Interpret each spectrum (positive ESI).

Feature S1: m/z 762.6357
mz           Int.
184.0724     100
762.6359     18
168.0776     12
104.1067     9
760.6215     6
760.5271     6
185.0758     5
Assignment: [M+H]+ of PC O-35:0, C43H88NO7P (rule-based lipid annotation). RT 984 s.
Peaks:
- m/z 762.6359 C43H89NO7P+ precursor
- m/z 168.0776 C5H15NO3P+
- m/z 104.1067 C5H14NO+

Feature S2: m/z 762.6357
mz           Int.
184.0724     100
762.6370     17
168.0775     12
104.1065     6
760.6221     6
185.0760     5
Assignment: Lipid: PC O-35:0 (C43H88NO7P, [M+H]+). RT 985 s.
Peaks:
- m/z 762.6370 C43H89NO7P+ precursor
- m/z 168.0775 C5H15NO3P+
- m/z 104.1065 C5H14NO+

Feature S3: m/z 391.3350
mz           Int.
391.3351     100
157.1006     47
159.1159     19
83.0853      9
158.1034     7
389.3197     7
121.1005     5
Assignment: Ion formula C29H43+; adduct and structure open. Another ion of the same compound would help confirm this. RT 991 s.
Peaks:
- m/z 391.3351 C29H43+ precursor
- m/z 159.1159 C12H15+
- m/z 157.1006 C12H13+
- m/z 121.1005 C9H13+
- m/z 83.0853 C6H11+

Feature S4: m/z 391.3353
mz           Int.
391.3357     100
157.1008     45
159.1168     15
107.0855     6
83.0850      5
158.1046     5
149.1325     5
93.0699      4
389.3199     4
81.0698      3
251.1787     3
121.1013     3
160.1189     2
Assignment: Ion formula C29H43+; adduct and structure open. Another ion of the same compound would help confirm this. RT 992 s.
Peaks:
- m/z 391.3357 C29H43+ precursor
- m/z 251.1787 C19H23+ (loss of C10H20)
- m/z 159.1168 C12H15+
- m/z 157.1008 C12H13+
- m/z 149.1325 C11H17+
- m/z 121.1013 C9H13+
- m/z 107.0855 C8H11+
- m/z 93.0699 C7H9+
- m/z 83.0850 C6H11+
- m/z 81.0698 C6H9+

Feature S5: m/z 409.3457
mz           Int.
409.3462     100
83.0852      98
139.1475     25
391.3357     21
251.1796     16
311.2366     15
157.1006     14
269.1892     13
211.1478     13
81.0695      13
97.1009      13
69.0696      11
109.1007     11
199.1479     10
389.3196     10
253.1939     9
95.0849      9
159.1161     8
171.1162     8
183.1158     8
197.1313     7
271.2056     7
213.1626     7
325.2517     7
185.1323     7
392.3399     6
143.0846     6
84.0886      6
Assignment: Ion formula C29H45O+; adduct and structure open. RT 993 s.
Peaks:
- m/z 409.3462 C29H45O+ precursor
- m/z 391.3357 C29H43+ (loss of H2O)
- m/z 325.2517 C23H33O+ (loss of C6H12)
- m/z 311.2366 C22H31O+ (loss of C7H14)
- m/z 271.2056 C19H27O+ (loss of C10H18)
- m/z 269.1892 C19H25O+ (loss of C10H20)
- m/z 253.1939 C19H25+ (loss of C10H20O)
- m/z 251.1796 C19H23+ (loss of C10H22O)
- m/z 213.1626 C16H21+ (loss of C13H24O)
- m/z 211.1478 C16H19+ (loss of C13H26O)
- m/z 199.1479 C15H19+
- m/z 197.1313 C15H17+
- m/z 185.1323 C14H17+
- m/z 183.1158 C14H15+
- m/z 171.1162 C13H15+
- m/z 159.1161 C12H15+
- m/z 157.1006 C12H13+
- m/z 143.0846 C11H11+
- m/z 139.1475 C10H19+
- m/z 109.1007 C8H13+
- m/z 97.1009 C7H13+
- m/z 95.0849 C7H11+
- m/z 83.0852 C6H11+
- m/z 81.0695 C6H9+
- m/z 69.0696 C5H9+

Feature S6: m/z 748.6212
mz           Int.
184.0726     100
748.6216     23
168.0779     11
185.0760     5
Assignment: ether phosphatidylcholine; PC O-34:0; C42H86NO7P; [M+H]+. RT 994 s.
Peaks:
- m/z 748.6216 C42H87NO7P+ precursor
- m/z 168.0779 C5H15NO3P+

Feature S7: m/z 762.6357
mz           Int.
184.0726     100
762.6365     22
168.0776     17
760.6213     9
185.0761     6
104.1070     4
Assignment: ether phosphatidylcholine; PC O-35:0; C43H88NO7P; [M+H]+. Only the total of carbons and double bonds is known. RT 994 s.
Peaks:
- m/z 762.6365 C43H89NO7P+ precursor
- m/z 168.0776 C5H15NO3P+
- m/z 104.1070 C5H14NO+

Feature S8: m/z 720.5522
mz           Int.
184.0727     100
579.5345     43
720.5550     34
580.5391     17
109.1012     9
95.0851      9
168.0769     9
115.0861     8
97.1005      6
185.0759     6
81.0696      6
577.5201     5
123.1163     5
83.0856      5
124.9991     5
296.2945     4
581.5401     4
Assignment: Ion formula C39H79NO8P+; adduct and structure open. RT 995 s.
Peaks:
- m/z 720.5550 C39H79NO8P+ precursor
- m/z 579.5345 C37H71O4+ (loss of C2H8NO4P)
- m/z 577.5201 C37H69O4+ (loss of C2H10NO4P)
- m/z 296.2945 C19H38NO+
- m/z 168.0769 C5H15NO3P+
- m/z 124.9991 C2H6O4P+
- m/z 123.1163 C9H15+
- m/z 109.1012 C8H13+
- m/z 97.1005 C7H13+
- m/z 95.0851 C7H11+
- m/z 83.0856 C6H11+
- m/z 81.0696 C6H9+

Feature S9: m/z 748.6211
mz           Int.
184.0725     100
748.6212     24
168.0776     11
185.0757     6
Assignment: Lipid: PC O-34:0 (C42H86NO7P, [M+H]+). RT 996 s.
Peaks:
- m/z 748.6212 C42H87NO7P+ precursor
- m/z 168.0776 C5H15NO3P+

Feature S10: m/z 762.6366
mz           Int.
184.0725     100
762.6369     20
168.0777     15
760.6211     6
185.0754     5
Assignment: ether phosphatidylcholine; PC O-35:0; C43H88NO7P; [M+H]+. RT 996 s.
Peaks:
- m/z 762.6369 C43H89NO7P+ precursor
- m/z 168.0777 C5H15NO3P+

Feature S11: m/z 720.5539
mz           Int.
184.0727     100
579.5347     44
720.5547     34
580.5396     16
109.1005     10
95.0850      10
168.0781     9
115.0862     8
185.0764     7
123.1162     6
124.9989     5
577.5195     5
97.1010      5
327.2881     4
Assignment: Ion formula C39H79NO8P+; adduct and structure open. RT 996 s.
Peaks:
- m/z 720.5547 C39H79NO8P+ precursor
- m/z 579.5347 C37H71O4+ (loss of C2H8NO4P)
- m/z 577.5195 C37H69O4+ (loss of C2H10NO4P)
- m/z 327.2881 C20H39O3+
- m/z 168.0781 C5H15NO3P+
- m/z 124.9989 C2H6O4P+
- m/z 123.1162 C9H15+
- m/z 109.1005 C8H13+
- m/z 97.1010 C7H13+
- m/z 95.0850 C7H11+

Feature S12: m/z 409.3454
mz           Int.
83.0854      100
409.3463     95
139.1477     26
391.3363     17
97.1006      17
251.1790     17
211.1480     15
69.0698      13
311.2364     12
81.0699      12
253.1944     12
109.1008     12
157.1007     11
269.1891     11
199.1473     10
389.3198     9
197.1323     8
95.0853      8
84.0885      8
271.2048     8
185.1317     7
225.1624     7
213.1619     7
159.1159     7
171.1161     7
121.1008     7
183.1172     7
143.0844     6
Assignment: Ion formula C29H45O+; adduct and structure open. RT 997 s.
Peaks:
- m/z 409.3463 C29H45O+ precursor
- m/z 391.3363 C29H43+ (loss of H2O)
- m/z 311.2364 C22H31O+ (loss of C7H14)
- m/z 271.2048 C19H27O+ (loss of C10H18)
- m/z 269.1891 C19H25O+ (loss of C10H20)
- m/z 253.1944 C19H25+ (loss of C10H20O)
- m/z 251.1790 C19H23+ (loss of C10H22O)
- m/z 225.1624 C17H21+ (loss of C12H24O)
- m/z 213.1619 C16H21+ (loss of C13H24O)
- m/z 211.1480 C16H19+ (loss of C13H26O)
- m/z 199.1473 C15H19+
- m/z 197.1323 C15H17+
- m/z 185.1317 C14H17+
- m/z 183.1172 C14H15+
- m/z 171.1161 C13H15+
- m/z 159.1159 C12H15+
- m/z 157.1007 C12H13+
- m/z 143.0844 C11H11+
- m/z 139.1477 C10H19+
- m/z 121.1008 C9H13+
- m/z 109.1008 C8H13+
- m/z 97.1006 C7H13+
- m/z 95.0853 C7H11+
- m/z 83.0854 C6H11+
- m/z 81.0699 C6H9+
- m/z 69.0698 C5H9+

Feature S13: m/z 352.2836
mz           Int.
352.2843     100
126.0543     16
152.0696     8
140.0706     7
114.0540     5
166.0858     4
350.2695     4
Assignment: Likely formula C21H37NO3 ([M+H]+, ion C21H38NO3+). RT 997 s.
Peaks:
- m/z 352.2843 C21H38NO3+ precursor
- m/z 166.0858 C9H12NO2+ (loss of C12H26O)
- m/z 152.0696 C8H10NO2+
- m/z 140.0706 C7H10NO2+
- m/z 126.0543 C6H8NO2+
- m/z 114.0540 C5H8NO2+

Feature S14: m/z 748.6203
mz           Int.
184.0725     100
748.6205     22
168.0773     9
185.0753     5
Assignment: [M+H]+ of PC O-34:0, C42H86NO7P (rule-based lipid annotation). RT 997 s.
Peaks:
- m/z 748.6205 C42H87NO7P+ precursor
- m/z 168.0773 C5H15NO3P+

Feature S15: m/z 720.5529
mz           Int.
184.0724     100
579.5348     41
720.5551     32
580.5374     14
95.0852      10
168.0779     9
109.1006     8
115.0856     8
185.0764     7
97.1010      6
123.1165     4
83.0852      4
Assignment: Ion formula C39H79NO8P+; adduct and structure open. RT 997 s.
Peaks:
- m/z 720.5551 C39H79NO8P+ precursor
- m/z 579.5348 C37H71O4+ (loss of C2H8NO4P)
- m/z 168.0779 C5H15NO3P+
- m/z 123.1165 C9H15+
- m/z 109.1006 C8H13+
- m/z 97.1010 C7H13+
- m/z 95.0852 C7H11+
- m/z 83.0852 C6H11+

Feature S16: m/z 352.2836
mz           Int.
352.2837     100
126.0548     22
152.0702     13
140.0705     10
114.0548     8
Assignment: Likely formula C21H37NO3 ([M+H]+, ion C21H38NO3+). Class: Pyrrolidines. RT 998 s.
Chance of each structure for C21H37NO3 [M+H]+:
- CC(C)CCC(C)CCCCCCCCC(O)=C1C(=O)CN(C)C1=O 10%
- 3-(1-hydroxyhexadecylidene)-1-methylpyrrolidine-2,4-dione, CCCCCCCCCCCCCCCC(O)=C1C(=O)CN(C)C1=O 7%
- CCC(C)CCCCCCCCCCCC(O)=C1C(=O)CN(C)C1=O 5%
- CC(C)CCCCCCCCCCCCC(O)=C1C(=O)CN(C)C1=O 3%
- not listed 75%
Peaks:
- m/z 352.2837 C21H38NO3+ precursor
- m/z 152.0702 C8H10NO2+
- m/z 140.0705 C7H10NO2+
- m/z 126.0548 C6H8NO2+
- m/z 114.0548 C5H8NO2+

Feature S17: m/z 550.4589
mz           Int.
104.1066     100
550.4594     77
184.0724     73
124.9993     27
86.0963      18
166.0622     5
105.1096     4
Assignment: Ion formula probably C30H65NO5P+. RT 1004 s.
Peaks:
- m/z 550.4594 C30H65NO5P+ precursor
- m/z 166.0622 C5H13NO3P+
- m/z 124.9993 C2H6O4P+
- m/z 104.1066 C5H14NO+
- m/z 86.0963 C5H12N+

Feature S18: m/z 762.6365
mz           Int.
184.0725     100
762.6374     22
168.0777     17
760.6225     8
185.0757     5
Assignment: Lipid: PC O-35:0 (C43H88NO7P, [M+H]+). Only the total of carbons and double bonds is known. RT 1004 s.
Peaks:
- m/z 762.6374 C43H89NO7P+ precursor
- m/z 168.0777 C5H15NO3P+

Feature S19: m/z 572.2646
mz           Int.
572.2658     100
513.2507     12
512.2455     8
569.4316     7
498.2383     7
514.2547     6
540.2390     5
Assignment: Unknown. RT 1007 s.

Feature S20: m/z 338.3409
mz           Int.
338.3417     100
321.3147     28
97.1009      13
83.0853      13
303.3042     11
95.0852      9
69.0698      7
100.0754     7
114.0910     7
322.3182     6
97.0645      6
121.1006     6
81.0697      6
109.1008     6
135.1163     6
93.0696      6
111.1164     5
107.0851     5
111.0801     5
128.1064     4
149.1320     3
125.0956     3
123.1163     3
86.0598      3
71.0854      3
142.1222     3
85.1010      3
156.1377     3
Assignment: Ion formula C22H44NO+; adduct and structure open. Class: Fatty Acyls. RT 1010 s.
Peaks:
- m/z 338.3417 C22H44NO+ precursor
- m/z 321.3147 C22H41O+ (loss of NH3)
- m/z 303.3042 C22H39+ (loss of H2O + NH3)
- m/z 156.1377 C9H18NO+ (loss of C13H26)
- m/z 149.1320 C11H17+ (loss of C11H27NO)
- m/z 142.1222 C8H16NO+ (loss of C14H28)
- m/z 135.1163 C10H15+
- m/z 128.1064 C7H14NO+
- m/z 125.0956 C8H13O+
- m/z 123.1163 C9H15+
- m/z 121.1006 C9H13+
- m/z 114.0910 C6H12NO+
- m/z 111.1164 C8H15+
- m/z 111.0801 C7H11O+
- m/z 109.1008 C8H13+
- m/z 107.0851 C8H11+
- m/z 100.0754 C5H10NO+
- m/z 97.1009 C7H13+
- m/z 97.0645 C6H9O+
- m/z 95.0852 C7H11+
- m/z 93.0696 C7H9+
- m/z 86.0598 C4H8NO+
- m/z 85.1010 C6H13+
- m/z 83.0853 C6H11+
- m/z 81.0697 C6H9+
- m/z 71.0854 C5H11+
- m/z 69.0698 C5H9+

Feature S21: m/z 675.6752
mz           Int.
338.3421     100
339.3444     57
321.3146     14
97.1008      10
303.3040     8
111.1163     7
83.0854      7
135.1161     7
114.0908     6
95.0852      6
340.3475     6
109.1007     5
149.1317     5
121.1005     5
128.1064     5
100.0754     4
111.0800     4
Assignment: Ion formula C44H87N2O2+; adduct and structure open. Class: Fatty Acyls. RT 1011 s.
Peaks:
- m/z 338.3421 C22H44NO+
- m/z 321.3146 C22H41O+
- m/z 303.3040 C22H39+
- m/z 149.1317 C11H17+
- m/z 135.1161 C10H15+
- m/z 128.1064 C7H14NO+
- m/z 121.1005 C9H13+
- m/z 114.0908 C6H12NO+
- m/z 111.1163 C8H15+
- m/z 111.0800 C7H11O+
- m/z 109.1007 C8H13+
- m/z 100.0754 C5H10NO+
- m/z 97.1008 C7H13+
- m/z 95.0852 C7H11+
- m/z 83.0854 C6H11+

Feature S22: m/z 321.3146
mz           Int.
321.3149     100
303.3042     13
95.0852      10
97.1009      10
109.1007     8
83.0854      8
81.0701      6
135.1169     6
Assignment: Ion formula C22H41O+; adduct and structure open. RT 1011 s.
Peaks:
- m/z 321.3149 C22H41O+ precursor
- m/z 303.3042 C22H39+ (loss of H2O)
- m/z 135.1169 C10H15+ (loss of C12H26O)
- m/z 109.1007 C8H13+
- m/z 97.1009 C7H13+
- m/z 95.0852 C7H11+
- m/z 83.0854 C6H11+
- m/z 81.0701 C6H9+

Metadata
Species: Dictyonella (sponge)
Setting: Solomon Islands
Material: frozen sponge tissue
Method: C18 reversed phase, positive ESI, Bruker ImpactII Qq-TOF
Extract: dichloromethane-methanol (1:1)
Dataset: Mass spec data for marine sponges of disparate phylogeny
Tags: Marine sponge, Natural products
